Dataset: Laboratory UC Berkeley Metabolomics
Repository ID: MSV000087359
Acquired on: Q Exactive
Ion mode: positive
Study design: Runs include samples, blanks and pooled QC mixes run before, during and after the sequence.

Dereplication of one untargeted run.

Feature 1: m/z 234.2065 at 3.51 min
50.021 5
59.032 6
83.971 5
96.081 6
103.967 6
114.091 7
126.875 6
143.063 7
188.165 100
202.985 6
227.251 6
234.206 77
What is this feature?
Ion C12H28NO3+, likely [M+H]+ of C12H27NO3; structure open. Estimated probability 0.90.
Annotated peaks: 96.081 = C6H10N+ loss of C6H18O3 | 114.091 = C6H12NO+ loss of C6H16O2 | 188.165 = C10H22NO2+ loss of C2H6O | 234.206 = precursor

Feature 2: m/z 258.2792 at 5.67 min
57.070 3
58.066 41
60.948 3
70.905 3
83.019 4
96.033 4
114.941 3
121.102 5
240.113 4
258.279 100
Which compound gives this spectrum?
Composition C16H36NO+; not identified further. Estimated probability 0.97.
Annotated peaks: 57.070 = C4H9+ | 58.066 = C3H8N+ | 258.279 = precursor

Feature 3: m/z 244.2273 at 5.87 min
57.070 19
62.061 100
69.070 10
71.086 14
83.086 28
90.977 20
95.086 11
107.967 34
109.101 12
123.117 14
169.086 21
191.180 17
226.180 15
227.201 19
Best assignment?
Lipid: NAE 12:0 (C14H29NO2, [M+H]+). The spectrum gives chain length, not branching or attachment site.
Annotated peaks: 57.070 = C4H9+ loss of C10H21NO2 | 62.061 = C2H8NO+ loss of C12H22O | 69.070 = C5H9+ loss of C9H21NO2 | 71.086 = C5H11+ loss of C9H19NO2 | 83.086 = C6H11+ loss of C8H19NO2 | 95.086 = C7H11+ loss of C7H19NO2 | 109.101 = C8H13+ loss of C6H17NO2 | 123.117 = C9H15+ loss of C5H15NO2 | 191.180 = C14H23+ loss of 2 H2O + NH3 | 227.201 = C14H27O2+ loss of NH3

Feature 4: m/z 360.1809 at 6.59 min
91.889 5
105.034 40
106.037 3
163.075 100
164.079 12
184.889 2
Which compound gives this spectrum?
Composition C20H26NO5+; not identified further. Another ion of the same compound would help confirm this. Estimated probability 0.97.
Annotated peaks: 105.034 = C7H5O+ | 163.075 = C10H11O2+ loss of C10H15NO3
